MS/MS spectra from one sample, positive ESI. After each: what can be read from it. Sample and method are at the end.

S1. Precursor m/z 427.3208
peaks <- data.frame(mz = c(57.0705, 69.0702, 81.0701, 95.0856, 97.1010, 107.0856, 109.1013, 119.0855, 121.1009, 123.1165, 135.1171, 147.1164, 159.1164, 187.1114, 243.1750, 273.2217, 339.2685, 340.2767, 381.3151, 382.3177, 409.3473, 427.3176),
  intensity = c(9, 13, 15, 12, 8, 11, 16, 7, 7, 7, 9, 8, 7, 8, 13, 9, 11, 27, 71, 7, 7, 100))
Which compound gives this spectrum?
No annotation. Elutes at 7.9 min.

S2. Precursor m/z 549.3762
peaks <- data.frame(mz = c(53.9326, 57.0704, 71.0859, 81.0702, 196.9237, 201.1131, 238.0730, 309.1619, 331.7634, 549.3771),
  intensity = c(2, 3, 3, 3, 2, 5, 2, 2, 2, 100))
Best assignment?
Ion C30H54NaO7+, likely [M+Na]+ of C30H54O7; structure open. Another ion of the same compound would help confirm this. Elutes at 7.9 min.
Peak formulas, by exact mass: 549.3771 C30H54NaO7+ precursor; 201.1131 C10H17O4+; 81.0702 C6H9+; 71.0859 C5H11+; 57.0704 C4H9+

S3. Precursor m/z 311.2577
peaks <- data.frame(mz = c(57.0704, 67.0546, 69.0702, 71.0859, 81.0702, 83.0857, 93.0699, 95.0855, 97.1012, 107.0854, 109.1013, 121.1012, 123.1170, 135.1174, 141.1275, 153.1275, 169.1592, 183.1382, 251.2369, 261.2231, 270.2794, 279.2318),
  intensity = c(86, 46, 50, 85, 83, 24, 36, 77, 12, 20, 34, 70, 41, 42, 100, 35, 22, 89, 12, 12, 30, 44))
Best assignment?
Ion formula C19H35O3+; adduct and structure open. Elutes at 7.9 min.
Peak formulas, by exact mass: 279.2318 C18H31O2+ loss of CH4O; 251.2369 C17H31O+ loss of C2H4O2; 183.1382 C11H19O2+ loss of C8H16O; 169.1592 C11H21O+ loss of C8H14O2; 153.1275 C10H17O+ loss of C9H18O2; 141.1275 C9H17O+ loss of C10H18O2; 135.1174 C10H15+ loss of C9H20O3; 123.1170 C9H15+ loss of C10H20O3; 121.1012 C9H13+ loss of C10H22O3; 109.1013 C8H13+; 107.0854 C8H11+; 97.1012 C7H13+; 95.0855 C7H11+; 93.0699 C7H9+; 83.0857 C6H11+; 81.0702 C6H9+; 71.0859 C5H11+; 69.0702 C5H9+; 67.0546 C5H7+; 57.0704 C4H9+

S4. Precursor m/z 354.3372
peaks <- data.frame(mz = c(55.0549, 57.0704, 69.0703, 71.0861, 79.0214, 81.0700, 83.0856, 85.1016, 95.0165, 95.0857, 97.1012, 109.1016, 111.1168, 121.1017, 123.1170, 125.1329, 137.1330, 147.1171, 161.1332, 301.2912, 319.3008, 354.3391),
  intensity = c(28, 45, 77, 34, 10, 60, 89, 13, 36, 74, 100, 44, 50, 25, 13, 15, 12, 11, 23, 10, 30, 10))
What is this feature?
Ion formula C22H44NO2+; adduct and structure open. Elutes at 8.0 min.
Peak formulas, by exact mass: 354.3391 C22H44NO2+ precursor; 319.3008 C22H39O+ loss of H2O + NH3; 161.1332 C12H17+ loss of C10H27NO2; 147.1171 C11H15+; 137.1330 C10H17+; 125.1329 C9H17+; 123.1170 C9H15+; 121.1017 C9H13+; 111.1168 C8H15+; 109.1016 C8H13+; 97.1012 C7H13+; 95.0857 C7H11+; 85.1016 C6H13+; 83.0856 C6H11+; 81.0700 C6H9+; 71.0861 C5H11+; 69.0703 C5H9+; 57.0704 C4H9+; 55.0549 C4H7+

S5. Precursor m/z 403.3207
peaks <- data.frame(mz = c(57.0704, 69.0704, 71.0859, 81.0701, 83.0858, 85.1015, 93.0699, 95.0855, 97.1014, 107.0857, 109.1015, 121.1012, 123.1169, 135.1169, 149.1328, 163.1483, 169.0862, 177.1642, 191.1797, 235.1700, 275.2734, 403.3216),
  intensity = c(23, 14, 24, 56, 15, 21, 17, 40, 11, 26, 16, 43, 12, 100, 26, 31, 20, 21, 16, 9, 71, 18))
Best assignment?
Ion formula C26H43O3+; adduct and structure open. Elutes at 8.0 min.
Peak formulas, by exact mass: 403.3216 C26H43O3+ precursor; 275.2734 C20H35+ loss of C6H8O3; 235.1700 C15H23O2+ loss of C11H20O; 191.1797 C14H23+; 177.1642 C13H21+; 169.0862 C9H13O3+; 163.1483 C12H19+; 149.1328 C11H17+; 135.1169 C10H15+; 123.1169 C9H15+; 121.1012 C9H13+; 109.1015 C8H13+; 107.0857 C8H11+; 97.1014 C7H13+; 95.0855 C7H11+; 93.0699 C7H9+; 85.1015 C6H13+; 83.0858 C6H11+; 81.0701 C6H9+; 71.0859 C5H11+; 69.0704 C5H9+; 57.0704 C4H9+

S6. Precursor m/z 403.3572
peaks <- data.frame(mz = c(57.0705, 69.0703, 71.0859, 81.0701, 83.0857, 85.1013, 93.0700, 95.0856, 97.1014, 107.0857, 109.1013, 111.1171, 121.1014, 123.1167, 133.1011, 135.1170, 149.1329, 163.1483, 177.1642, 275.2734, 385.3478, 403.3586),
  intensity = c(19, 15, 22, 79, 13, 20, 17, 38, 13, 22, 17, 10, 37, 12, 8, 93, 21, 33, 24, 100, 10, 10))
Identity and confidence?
Ion formula C27H47O2+; adduct and structure open. Elutes at 8.1 min.
Peak formulas, by exact mass: 403.3586 C27H47O2+ precursor; 385.3478 C27H45O+ loss of H2O; 275.2734 C20H35+ loss of C7H12O2; 177.1642 C13H21+; 163.1483 C12H19+; 149.1329 C11H17+; 135.1170 C10H15+; 133.1011 C10H13+; 123.1167 C9H15+; 121.1014 C9H13+; 111.1171 C8H15+; 109.1013 C8H13+; 107.0857 C8H11+; 97.1014 C7H13+; 95.0856 C7H11+; 93.0700 C7H9+; 85.1013 C6H13+; 83.0857 C6H11+; 81.0701 C6H9+; 71.0859 C5H11+; 69.0703 C5H9+; 57.0705 C4H9+

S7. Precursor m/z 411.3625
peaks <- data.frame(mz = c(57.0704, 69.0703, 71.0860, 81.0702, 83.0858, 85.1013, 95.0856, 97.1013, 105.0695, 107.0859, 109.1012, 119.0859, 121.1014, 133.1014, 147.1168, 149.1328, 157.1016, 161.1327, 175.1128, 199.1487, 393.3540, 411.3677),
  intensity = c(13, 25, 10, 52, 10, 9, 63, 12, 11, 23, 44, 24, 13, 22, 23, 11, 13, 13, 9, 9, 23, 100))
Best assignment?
No annotation. Elutes at 8.1 min.

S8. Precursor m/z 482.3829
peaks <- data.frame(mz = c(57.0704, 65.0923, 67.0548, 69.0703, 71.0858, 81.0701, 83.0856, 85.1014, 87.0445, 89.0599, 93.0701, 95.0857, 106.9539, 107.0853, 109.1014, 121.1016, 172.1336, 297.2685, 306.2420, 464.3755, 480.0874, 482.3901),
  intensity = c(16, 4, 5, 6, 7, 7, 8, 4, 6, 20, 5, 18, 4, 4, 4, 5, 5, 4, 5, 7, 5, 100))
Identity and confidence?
Unassigned. Elutes at 8.1 min.

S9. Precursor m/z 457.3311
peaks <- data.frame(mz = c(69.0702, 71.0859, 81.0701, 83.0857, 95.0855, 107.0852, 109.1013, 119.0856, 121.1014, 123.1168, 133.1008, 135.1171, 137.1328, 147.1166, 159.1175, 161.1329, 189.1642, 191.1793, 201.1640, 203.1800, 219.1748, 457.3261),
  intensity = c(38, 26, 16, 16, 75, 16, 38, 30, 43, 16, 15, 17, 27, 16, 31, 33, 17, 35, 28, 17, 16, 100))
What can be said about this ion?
Unknown. Elutes at 8.2 min.

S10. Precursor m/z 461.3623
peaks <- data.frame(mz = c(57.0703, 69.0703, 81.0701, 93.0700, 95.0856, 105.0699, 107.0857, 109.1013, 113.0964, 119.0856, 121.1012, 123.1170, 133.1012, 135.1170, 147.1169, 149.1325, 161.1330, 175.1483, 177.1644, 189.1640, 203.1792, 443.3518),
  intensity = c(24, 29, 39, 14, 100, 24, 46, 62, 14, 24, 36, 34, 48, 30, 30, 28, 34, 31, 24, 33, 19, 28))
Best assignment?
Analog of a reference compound (CC(=O)OC(C)(C)C1CCC(C)(C2CCC3(C)C2CCC2C4(C)CCC(O)C(C)(C)C4CCC23C)O1); mass difference -42.0470, -C3H6. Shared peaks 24, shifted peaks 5. That gives C29H48O4 ([M+H]+). The link is tentative. Elutes at 8.2 min.
Peak formulas, by exact mass: 443.3518 C29H47O3+ loss of H2O; 203.1792 C15H23+; 189.1640 C14H21+; 175.1483 C13H19+; 161.1330 C12H17+; 149.1325 C11H17+; 147.1169 C11H15+; 135.1170 C10H15+; 133.1012 C10H13+; 123.1170 C9H15+; 121.1012 C9H13+; 119.0856 C9H11+; 109.1013 C8H13+; 107.0857 C8H11+; 105.0699 C8H9+; 95.0856 C7H11+; 93.0700 C7H9+; 81.0701 C6H9+; 69.0703 C5H9+

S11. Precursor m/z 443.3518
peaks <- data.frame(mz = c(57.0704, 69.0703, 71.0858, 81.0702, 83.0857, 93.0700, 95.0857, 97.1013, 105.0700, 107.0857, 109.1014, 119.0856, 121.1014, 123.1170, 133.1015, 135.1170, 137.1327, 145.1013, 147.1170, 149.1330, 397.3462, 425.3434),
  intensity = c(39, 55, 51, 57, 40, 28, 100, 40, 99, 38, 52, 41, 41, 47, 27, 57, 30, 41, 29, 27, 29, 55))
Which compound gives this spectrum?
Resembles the [M+H]+ spectrum of ergocalciferol (C=C1CCC(O)CC1=CC=C1CCCC2(C)C1CCC2C(C)C=CC(C)C(C)C, m/z 397.3465); the precursor differs by +CH2O2. 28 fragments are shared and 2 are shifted. So [M+H]+ of C29H46O3. Treat the relationship as a lead only. Co-elutes with S10, which gives this ion as a fragment: possibly formed in the source. Elutes at 8.2 min.
Peak formulas, by exact mass: 425.3434 C29H45O2+ loss of H2O; 397.3462 C28H45O+ loss of CH2O2; 149.1330 C11H17+; 147.1170 C11H15+; 145.1013 C11H13+; 135.1170 C10H15+; 133.1015 C10H13+; 123.1170 C9H15+; 121.1014 C9H13+; 119.0856 C9H11+; 109.1014 C8H13+; 107.0857 C8H11+; 105.0700 C8H9+; 97.1013 C7H13+; 95.0857 C7H11+; 93.0700 C7H9+; 83.0857 C6H11+; 81.0702 C6H9+; 71.0858 C5H11+; 69.0703 C5H9+; 57.0704 C4H9+

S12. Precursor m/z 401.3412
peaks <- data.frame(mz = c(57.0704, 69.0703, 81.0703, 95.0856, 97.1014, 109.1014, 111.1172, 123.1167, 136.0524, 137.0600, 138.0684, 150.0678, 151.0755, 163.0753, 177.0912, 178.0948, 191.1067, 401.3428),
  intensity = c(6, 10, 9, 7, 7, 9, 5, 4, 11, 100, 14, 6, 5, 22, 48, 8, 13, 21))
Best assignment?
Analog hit: delta-Tocopherol | Cc1cc(O)cc2c1OC(C)(CCCC(C)CCCC(C)CCCC(C)C)CC2 | [M+H]+ | delta -2.0157 | -H2. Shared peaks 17, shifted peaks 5. That gives C27H44O2 ([M+H]+). Likely change: two fewer hydrogens (one more ring or double bond). The scaffold is a hypothesis. Elutes at 8.2 min.
Peak formulas, by exact mass: 401.3428 C27H45O2+ precursor; 191.1067 C12H15O2+; 177.0912 C11H13O2+; 163.0753 C10H11O2+; 151.0755 C9H11O2+; 138.0684 C8H10O2+•; 137.0600 C8H9O2+; 136.0524 C8H8O2+•; 111.1172 C8H15+; 109.1014 C8H13+; 97.1014 C7H13+; 95.0856 C7H11+; 81.0703 C6H9+; 69.0703 C5H9+; 57.0704 C4H9+

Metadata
Source: Homo sapiens
MS platform: Q Exactive
Sample metadata: method: C18 RP-UHPLC Q Exactive positive; material: feces; swab type: S3; extract: 50% ethanol
Title: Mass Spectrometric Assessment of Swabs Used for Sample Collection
Tags: Swab, metabolomics, GNPS, feces
